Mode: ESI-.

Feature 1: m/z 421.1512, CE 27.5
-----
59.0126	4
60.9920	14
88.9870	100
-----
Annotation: Unassigned.

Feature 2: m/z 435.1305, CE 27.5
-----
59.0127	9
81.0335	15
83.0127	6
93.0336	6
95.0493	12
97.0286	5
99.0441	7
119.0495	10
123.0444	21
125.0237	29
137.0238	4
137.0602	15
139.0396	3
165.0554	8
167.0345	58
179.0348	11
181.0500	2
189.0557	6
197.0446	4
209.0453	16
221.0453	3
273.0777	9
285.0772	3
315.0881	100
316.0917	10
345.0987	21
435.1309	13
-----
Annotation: [M-H]-, C21H24O10, O=C(CCc1ccc(O)cc1)c1c(O)cc(O)c(C2OC(CO)C(O)C(O)C2O)c1O, Nothofagin [level 2] Stereochemistry is not determined. Class: Phenylpropanoids and polyketides > Linear 1,3-diarylpropanoids.
Fragment ions: 119.0495: C8H7O- (piece *CCc1ccc(O)cc1); 123.0444: C7H7O2-; 125.0237: C6H5O3-; 137.0238: C7H5O3-; 137.0602: C8H9O2-; 139.0396: C7H7O3-; 165.0554: C9H9O3-; 167.0345: C8H7O4-; 179.0348: C9H7O4-; 181.0500: C9H9O4-; 189.0557: C11H9O3-; 209.0453: C10H9O5-; 221.0453: C11H9O5-; 273.0777: C15H13O5- (piece *c1c(O)cc(O)c(C(=O)CCc2ccc(O)cc2)c1O); 285.0772: C16H13O5- (C5H10O5 lost); 315.0881: C17H15O6- (C4H8O4 lost); 345.0987: C18H17O7- (C3H6O3 lost); 435.1309: precursor

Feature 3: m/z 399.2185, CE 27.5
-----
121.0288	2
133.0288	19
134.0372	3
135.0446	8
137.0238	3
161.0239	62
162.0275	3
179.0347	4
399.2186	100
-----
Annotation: Likely formula C24H32O5 ([M-H]-, ion C24H31O5-). Likely class: Prenol lipids.
Chance of each structure for C24H32O5 [M-H]-: CC1=CCC2(C)CCC(O)(C(C)C)C2C(OC(=O)C=Cc2ccc(O)c(O)c2)C1, p=0.48; C=C1CCC2C(C)(C)C(O)CCC2(C)C1COC(=O)C=Cc1ccc(O)c(O)c1 (in silico), p=0.04; none of these, p=0.48
Fragment ions: 133.0288: C8H5O2-; 135.0446: C8H7O2-; 137.0238: C7H5O3-; 161.0239: C9H5O3-; 179.0347: C9H7O4-; 399.2186: precursor

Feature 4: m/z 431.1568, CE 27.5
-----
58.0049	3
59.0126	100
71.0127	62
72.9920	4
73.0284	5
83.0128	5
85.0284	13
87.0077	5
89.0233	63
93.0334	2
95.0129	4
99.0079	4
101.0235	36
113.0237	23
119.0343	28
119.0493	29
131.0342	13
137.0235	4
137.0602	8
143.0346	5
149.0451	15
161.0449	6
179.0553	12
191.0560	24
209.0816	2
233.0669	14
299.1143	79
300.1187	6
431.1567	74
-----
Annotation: Putatively osmanthuside H (C19H28O11, [M-H]-): OCC1(O)COC(OCC2OC(OCCc3ccc(O)cc3)C(O)C(O)C2O)C1O Could also be Darendoside A (OCC1OC(OCCc2ccc(O)cc2)C(OC2OCC(O)(CO)C2O)C(O)C1O). Compound class: Organooxygen compounds. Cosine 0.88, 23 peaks.
Fragment ions: 113.0237: C5H5O3-; 119.0343: C4H7O4-; 131.0342: C5H7O4-; 137.0602: C8H9O2-; 143.0346: C6H7O4-; 149.0451: C5H9O5-; 161.0449: C6H9O5-; 191.0560: C7H11O6-; 233.0669: C9H13O7- (C10H14O4 lost); 299.1143: C14H19O7- (C5H8O4 lost); 431.1567: precursor

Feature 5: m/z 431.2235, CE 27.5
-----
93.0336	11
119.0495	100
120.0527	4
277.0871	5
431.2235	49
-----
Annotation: Not annotated.

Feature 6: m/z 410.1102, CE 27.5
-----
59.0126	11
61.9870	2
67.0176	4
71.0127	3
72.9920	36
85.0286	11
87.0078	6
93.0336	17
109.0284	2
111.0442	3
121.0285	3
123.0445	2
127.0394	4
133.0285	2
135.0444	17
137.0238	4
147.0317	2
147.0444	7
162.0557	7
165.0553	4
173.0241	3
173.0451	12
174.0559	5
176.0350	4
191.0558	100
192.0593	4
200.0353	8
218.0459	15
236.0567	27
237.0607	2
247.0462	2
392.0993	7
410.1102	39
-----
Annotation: Likely formula C18H21NO10 ([M-H]-, ion C18H20NO10-).
Fragment ions: 135.0444: C8H7O2-; 137.0238: C7H5O3-; 147.0444: C9H7O2-; 162.0557: C9H8NO2-; 173.0451: C7H9O5-; 174.0559: C10H8NO2-; 191.0558: C7H11O6-; 200.0353: C11H6NO3-; 218.0459: C11H8NO4- (C7H12O6 lost); 236.0567: C11H10NO5- (C7H10O5 lost); 392.0993: C18H18NO9- (H2O lost); 410.1102: precursor

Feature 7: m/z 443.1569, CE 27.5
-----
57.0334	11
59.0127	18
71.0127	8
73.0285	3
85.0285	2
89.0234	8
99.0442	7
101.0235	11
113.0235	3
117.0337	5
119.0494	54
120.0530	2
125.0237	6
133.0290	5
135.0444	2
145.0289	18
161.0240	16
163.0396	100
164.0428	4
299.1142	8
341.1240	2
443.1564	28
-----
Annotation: Likely formula C20H28O11 ([M-H]-, ion C20H27O11-). Likely class: Fatty Acyls.
Fragment ions: 119.0494: C8H7O-; 125.0237: C6H5O3-; 133.0290: C8H5O2-; 145.0289: C9H5O2-; 161.0240: C9H5O3-; 163.0396: C9H7O3-; 299.1142: C14H19O7- (C6H8O4 lost); 443.1564: precursor

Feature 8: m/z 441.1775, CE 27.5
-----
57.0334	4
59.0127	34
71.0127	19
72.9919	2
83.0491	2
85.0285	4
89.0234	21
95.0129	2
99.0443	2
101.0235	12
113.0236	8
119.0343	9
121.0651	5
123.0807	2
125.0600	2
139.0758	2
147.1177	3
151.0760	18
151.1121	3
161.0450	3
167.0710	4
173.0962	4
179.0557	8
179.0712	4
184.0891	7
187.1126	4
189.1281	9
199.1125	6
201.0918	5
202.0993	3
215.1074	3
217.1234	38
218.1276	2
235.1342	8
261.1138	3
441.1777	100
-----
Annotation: Likely formula C21H30O10 ([M-H]-, ion C21H29O10-).
Fragment ions: 99.0443: C5H7O2-; 113.0236: C5H5O3-; 119.0343: C4H7O4-; 121.0651: C8H9O-; 123.0807: C8H11O-; 125.0600: C7H9O2-; 139.0758: C8H11O2-; 147.1177: C11H15-; 151.0760: C9H11O2-; 151.1121: C10H15O-; 161.0450: C6H9O5-; 167.0710: C9H11O3-; 179.0557: C6H11O6-; 179.0712: C10H11O3-; 184.0891: C13H12O-•; 187.1126: C13H15O-; 189.1281: C13H17O-; 199.1125: C14H15O-; 201.0918: C13H13O2-; 215.1074: C14H15O2-; 217.1234: C14H17O2-; 235.1342: C14H19O3-; 261.1138: C15H17O4- (C6H12O6 lost); 441.1777: precursor

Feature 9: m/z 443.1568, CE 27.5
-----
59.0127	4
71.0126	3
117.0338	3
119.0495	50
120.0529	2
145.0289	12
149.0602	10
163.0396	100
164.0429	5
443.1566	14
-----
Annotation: Likely formula C20H28O11 ([M-H]-, ion C20H27O11-). Likely class: Fatty Acyls.
Fragment ions: 119.0495: C8H7O-; 145.0289: C9H5O2-; 149.0602: C9H9O2-; 163.0396: C9H7O3-; 443.1566: precursor

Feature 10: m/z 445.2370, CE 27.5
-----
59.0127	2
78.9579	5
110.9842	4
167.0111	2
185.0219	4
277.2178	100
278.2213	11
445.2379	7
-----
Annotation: Likely formula C22H39O7P ([M-H]-, ion C22H38O7P-).
Chance of each structure for C22H39O7P [M-H]-: CCC=CCC=CCC=CCCCCCCCC(=O)OCC(O)COP(=O)(O)OC (in silico), p=0.13; CCC=CCC=CCC=CCCCCCCCC(=O)OC(CO)COP(=O)(O)OC (in silico), p=0.04; none of these, p=0.83
Fragment ions: 185.0219: C4H10O6P-; 277.2178: C18H29O2- (C4H9O5P lost); 445.2379: precursor

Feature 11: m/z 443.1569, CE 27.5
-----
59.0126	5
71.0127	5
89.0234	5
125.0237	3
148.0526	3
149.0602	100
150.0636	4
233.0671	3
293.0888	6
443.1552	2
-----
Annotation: Neutral formula C20H28O11 ([M-H]-); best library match Forsythenside L, SMILES C=CCc1ccc(OC2OC(COC3OCC(O)C(O)C3O)C(O)C(O)C2O)c(O)c1. No standard was run, so an isomer is possible. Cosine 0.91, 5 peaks.
Fragment ions: 125.0237: C6H5O3-; 149.0602: C9H9O2-; 233.0671: C9H13O7-; 293.0888: C11H17O9- (C9H10O2 lost); 443.1552: precursor

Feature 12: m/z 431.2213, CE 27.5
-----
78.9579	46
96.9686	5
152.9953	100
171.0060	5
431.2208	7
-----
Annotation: [M-H]- of LPA 18:3, C21H37O7P.
Fragment ions: 152.9953: C3H6O5P-; 171.0060: C3H8O6P-; 431.2208: precursor

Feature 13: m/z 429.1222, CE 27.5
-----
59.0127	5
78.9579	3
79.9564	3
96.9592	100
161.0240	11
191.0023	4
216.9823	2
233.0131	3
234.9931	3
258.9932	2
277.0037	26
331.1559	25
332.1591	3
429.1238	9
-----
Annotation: Not annotated.

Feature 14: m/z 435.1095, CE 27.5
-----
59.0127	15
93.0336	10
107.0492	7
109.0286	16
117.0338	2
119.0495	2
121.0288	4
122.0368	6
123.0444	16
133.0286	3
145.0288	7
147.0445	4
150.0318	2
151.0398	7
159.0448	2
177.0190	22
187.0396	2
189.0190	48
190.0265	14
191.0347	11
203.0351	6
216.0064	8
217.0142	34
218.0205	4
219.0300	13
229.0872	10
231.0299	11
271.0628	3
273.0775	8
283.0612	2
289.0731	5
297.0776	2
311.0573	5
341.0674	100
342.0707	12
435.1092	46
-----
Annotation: Likely formula C24H20O8 ([M-H]-, ion C24H19O8-). Likely class: Flavonoids.
Chance of each structure for C24H20O8 [M-H]-: O=C1CC(c2ccc(O)cc2)c2c(O)cc3c(c2O1)CC(O)C(c1ccc(O)c(O)c1)O3 (in silico), p=0.09; O=C1CC(c2ccc(O)cc2)c2c(cc(O)c3c2OC(c2ccc(O)c(O)c2)C(O)C3)O1, p=0.08; none of these, p=0.83
Fragment ions: 121.0288: C7H5O2-; 123.0444: C7H7O2-; 145.0288: C9H5O2-; 147.0445: C9H7O2-; 151.0398: C8H7O3-; 177.0190: C9H5O4-; 190.0265: C10H6O4-•; 191.0347: C10H7O4-; 203.0351: C11H7O4-; 219.0300: C11H7O5-; 229.0872: C14H13O3-; 231.0299: C12H7O5-; 273.0775: C15H13O5- (C9H6O3 lost); 289.0731: C15H13O6- (C9H6O2 lost); 311.0573: C17H11O6- (C7H8O2 lost); 341.0674: C18H13O7- (C6H6O lost); 435.1092: precursor

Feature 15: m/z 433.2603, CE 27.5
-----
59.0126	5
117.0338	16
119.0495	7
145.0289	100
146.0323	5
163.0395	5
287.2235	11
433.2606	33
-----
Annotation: Likely formula C25H38O6 ([M-H]-, ion C25H37O6-).
Chance of each structure for C25H38O6 [M-H]-: O=C(O)CCCCCCCC(O)CCCCCCCOC(=O)C=Cc1ccc(O)cc1 (in silico), p=0.04; O=C(O)CCCCCCCCC(O)CCCCCCOC(=O)C=Cc1ccc(O)cc1 (in silico), p=0.04; O=C(O)CCCCCCCCC(CCCCCCO)OC(=O)C=Cc1ccc(O)cc1 (in silico), p=0.03; none of these, p=0.89
Fragment ions: 117.0338: C8H5O-; 119.0495: C8H7O-; 145.0289: C9H5O2-; 163.0395: C9H7O3-; 287.2235: C16H31O4- (C9H6O2 lost); 433.2606: precursor

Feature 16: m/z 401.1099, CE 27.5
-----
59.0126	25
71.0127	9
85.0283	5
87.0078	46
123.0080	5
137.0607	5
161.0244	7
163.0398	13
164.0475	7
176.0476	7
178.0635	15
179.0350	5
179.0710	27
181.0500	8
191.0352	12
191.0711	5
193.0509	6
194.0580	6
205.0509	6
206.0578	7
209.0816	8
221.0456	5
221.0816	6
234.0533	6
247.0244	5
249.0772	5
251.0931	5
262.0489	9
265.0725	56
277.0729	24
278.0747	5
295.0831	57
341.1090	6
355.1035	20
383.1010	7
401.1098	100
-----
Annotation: Ion formula C17H21O11-; adduct and structure open.
Fragment ions: 137.0607: C8H9O2-; 161.0244: C9H5O3-; 163.0398: C9H7O3-; 164.0475: C9H8O3-•; 176.0476: C10H8O3-•; 178.0635: C10H10O3-•; 179.0350: C9H7O4-; 179.0710: C10H11O3-; 181.0500: C9H9O4-; 191.0352: C10H7O4-; 191.0711: C11H11O3-; 193.0509: C10H9O4-; 194.0580: C10H10O4-•; 205.0509: C11H9O4- (C6H12O7 lost); 206.0578: C11H10O4-•; 209.0816: C11H13O4- (C6H8O7 lost); 221.0456: C11H9O5- (C6H12O6 lost); 221.0816: C12H13O4- (C5H8O7 lost); 249.0772: C13H13O5- (C4H8O6 lost); 251.0931: C13H15O5- (C4H6O6 lost); 262.0489: C13H10O6-•; 265.0725: C13H13O6- (C4H8O5 lost); 277.0729: C14H13O6- (C3H8O5 lost); 295.0831: C14H15O7- (C3H6O4 lost); 355.1035: C16H19O9- (CH2O2 lost); 401.1098: precursor

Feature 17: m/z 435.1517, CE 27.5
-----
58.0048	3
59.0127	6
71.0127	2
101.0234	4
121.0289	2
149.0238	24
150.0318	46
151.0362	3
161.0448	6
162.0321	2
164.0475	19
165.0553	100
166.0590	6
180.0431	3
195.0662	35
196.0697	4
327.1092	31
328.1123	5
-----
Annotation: Ion formula C18H27O12-; adduct and structure open.
Chance of each structure for C16H24O10 [M+CH3COO]-: COc1cc(C(O)C(O)CO)ccc1OC1OC(CO)C(O)C(O)C1O, p=0.18; Guaiacylglycerol 2-glucoside, COc1cc(C(O)C(CO)OC2OC(CO)C(O)C(O)C2O)ccc1O, p=0.08; none of these, p=0.74
Fragment ions: 149.0238: C8H5O3-; 150.0318: C8H6O3-•; 161.0448: C6H9O5-; 164.0475: C9H8O3-•; 165.0553: C9H9O3-; 195.0662: C10H11O4-; 327.1092: C15H19O8- (C3H8O4 lost)

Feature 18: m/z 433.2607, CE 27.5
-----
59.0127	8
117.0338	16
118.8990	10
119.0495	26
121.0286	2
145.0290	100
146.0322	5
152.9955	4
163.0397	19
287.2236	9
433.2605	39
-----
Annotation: No confident match or formula.

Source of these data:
Source given for the study: Michelia maudiae
Instrument: Q Exactive
Title: Reference metabolome of Michelia maudiae, several tissues, redundant spectra removed
